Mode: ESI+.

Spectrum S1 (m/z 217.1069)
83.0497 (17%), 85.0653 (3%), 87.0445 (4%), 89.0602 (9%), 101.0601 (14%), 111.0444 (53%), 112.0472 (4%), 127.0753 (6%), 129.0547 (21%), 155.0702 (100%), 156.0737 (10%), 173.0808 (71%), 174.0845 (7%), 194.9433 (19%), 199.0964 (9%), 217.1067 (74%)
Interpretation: The ion is C10H17O5+. Observed at 2.1 min.

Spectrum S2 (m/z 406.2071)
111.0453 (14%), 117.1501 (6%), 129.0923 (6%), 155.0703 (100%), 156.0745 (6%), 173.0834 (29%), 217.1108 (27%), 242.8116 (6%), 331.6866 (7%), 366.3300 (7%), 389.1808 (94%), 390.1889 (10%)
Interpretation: The ion is C18H32NO9+. Likely class: Carboxylic acids and derivatives. Observed at 2.2 min.

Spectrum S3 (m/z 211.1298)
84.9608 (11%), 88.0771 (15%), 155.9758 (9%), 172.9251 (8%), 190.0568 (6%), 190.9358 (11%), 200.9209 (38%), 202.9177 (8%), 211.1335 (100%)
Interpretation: Not annotated. Observed at 2.1 min.

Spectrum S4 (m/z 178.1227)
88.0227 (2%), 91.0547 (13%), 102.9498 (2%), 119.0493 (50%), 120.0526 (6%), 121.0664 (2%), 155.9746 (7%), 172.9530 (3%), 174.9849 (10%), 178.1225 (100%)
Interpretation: The ion is C11H16NO+. Observed at 2.5 min.

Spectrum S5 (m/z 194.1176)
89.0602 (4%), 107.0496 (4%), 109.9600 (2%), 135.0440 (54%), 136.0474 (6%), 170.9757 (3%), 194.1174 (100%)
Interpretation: The ion is C11H16NO2+. Observed at 2.5 min.

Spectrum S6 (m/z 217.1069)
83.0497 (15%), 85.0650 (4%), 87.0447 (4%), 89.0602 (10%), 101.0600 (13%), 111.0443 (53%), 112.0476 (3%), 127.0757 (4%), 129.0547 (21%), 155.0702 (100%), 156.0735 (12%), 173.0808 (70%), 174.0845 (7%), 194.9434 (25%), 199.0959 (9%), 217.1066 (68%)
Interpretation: The ion is C10H17O5+. Observed at 2.0 min.

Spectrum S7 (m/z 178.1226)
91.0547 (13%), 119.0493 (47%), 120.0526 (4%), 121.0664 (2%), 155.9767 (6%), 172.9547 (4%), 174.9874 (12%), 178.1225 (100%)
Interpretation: The ion is C11H16NO+. Observed at 2.1 min.

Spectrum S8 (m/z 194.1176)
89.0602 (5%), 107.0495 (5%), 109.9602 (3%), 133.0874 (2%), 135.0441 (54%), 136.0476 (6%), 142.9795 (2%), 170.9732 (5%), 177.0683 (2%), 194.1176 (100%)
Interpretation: The ion is C11H16NO2+. Observed at 2.4 min.

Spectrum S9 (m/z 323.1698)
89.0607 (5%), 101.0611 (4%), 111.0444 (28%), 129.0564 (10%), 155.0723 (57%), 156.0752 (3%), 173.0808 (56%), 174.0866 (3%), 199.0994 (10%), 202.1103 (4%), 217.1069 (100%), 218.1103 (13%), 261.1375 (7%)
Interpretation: The ion is C14H27O8+. Likely class: Fatty Acyls. Observed at 2.3 min.

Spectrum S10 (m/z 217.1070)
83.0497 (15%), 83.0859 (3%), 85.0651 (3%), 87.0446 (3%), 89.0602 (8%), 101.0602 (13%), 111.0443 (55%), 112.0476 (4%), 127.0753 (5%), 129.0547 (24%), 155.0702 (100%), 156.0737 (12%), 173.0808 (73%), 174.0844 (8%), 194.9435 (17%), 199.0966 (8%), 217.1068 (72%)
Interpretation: The ion is C10H17O5+. Observed at 2.3 min.

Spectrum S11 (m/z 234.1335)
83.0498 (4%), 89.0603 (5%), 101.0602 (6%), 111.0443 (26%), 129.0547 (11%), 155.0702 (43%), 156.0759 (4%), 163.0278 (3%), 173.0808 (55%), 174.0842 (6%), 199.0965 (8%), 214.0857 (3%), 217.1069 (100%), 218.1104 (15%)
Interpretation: The ion is C10H20NO5+. Observed at 2.5 min.

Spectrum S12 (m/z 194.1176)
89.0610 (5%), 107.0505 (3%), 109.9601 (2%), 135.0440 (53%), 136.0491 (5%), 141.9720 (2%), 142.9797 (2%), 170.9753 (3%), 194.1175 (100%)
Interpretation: The ion is C11H16NO2+. Observed at 2.0 min.

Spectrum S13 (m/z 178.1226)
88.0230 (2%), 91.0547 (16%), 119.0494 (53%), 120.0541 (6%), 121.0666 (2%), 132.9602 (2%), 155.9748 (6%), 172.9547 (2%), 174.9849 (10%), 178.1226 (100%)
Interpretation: The ion is C11H16NO+. Observed at 2.4 min.

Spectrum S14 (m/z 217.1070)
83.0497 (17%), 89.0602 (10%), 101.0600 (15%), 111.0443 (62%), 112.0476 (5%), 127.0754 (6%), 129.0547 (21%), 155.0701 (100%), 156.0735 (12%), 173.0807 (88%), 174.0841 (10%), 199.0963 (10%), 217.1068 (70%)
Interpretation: The ion is C10H17O5+. Observed at 2.5 min.

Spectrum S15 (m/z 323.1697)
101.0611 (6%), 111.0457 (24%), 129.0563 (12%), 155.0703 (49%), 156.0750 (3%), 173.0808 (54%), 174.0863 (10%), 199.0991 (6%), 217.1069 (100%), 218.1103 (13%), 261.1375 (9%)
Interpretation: The ion is C14H27O8+. Likely class: Fatty Acyls. Observed at 2.2 min.

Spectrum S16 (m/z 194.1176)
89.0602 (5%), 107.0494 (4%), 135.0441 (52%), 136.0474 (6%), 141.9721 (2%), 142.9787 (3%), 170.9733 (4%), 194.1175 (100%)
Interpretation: The ion is C11H16NO2+. Observed at 2.2 min.

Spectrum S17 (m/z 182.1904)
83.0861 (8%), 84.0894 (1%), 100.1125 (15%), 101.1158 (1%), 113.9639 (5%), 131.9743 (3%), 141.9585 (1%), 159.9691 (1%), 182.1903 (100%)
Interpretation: The ion is C12H24N+. Likely class: Organonitrogen compounds. Observed at 2.6 min.

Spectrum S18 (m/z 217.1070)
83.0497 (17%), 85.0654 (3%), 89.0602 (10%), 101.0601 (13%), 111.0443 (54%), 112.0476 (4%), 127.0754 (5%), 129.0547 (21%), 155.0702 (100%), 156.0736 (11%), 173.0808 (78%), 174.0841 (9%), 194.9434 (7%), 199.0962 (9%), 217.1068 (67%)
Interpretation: The ion is C10H17O5+. Observed at 2.4 min.

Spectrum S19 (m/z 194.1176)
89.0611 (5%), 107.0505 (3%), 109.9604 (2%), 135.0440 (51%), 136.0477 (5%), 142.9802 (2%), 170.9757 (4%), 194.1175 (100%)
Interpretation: The ion is C11H16NO2+. Observed at 2.1 min.

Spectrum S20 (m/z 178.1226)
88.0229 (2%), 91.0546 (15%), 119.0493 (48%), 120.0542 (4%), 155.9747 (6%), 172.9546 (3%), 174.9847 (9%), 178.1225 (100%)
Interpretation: The ion is C11H16NO+. Observed at 2.3 min.

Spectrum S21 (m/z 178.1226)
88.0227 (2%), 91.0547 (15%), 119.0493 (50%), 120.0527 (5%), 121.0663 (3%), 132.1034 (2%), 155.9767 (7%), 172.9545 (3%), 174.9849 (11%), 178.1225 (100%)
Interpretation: The ion is C11H16NO+. Observed at 2.2 min.

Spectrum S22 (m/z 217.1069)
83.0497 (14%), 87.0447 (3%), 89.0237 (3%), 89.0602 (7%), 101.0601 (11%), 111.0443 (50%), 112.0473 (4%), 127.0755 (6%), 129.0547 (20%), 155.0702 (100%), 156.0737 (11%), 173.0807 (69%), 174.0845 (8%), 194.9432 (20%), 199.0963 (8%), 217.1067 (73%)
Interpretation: The ion is C10H17O5+. Observed at 2.2 min.

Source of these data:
Organism or sample type: Homo sapiens
MS platform: Q Exactive
Study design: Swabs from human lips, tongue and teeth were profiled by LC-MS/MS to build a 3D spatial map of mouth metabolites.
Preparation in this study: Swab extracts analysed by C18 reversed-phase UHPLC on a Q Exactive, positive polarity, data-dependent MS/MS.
Material: mouth swab
Method: C18 RP-UHPLC, Q Exactive, positive mode
Project: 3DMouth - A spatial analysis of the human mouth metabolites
Keywords: Human, Swab, Mouth, Teeth
MassIVE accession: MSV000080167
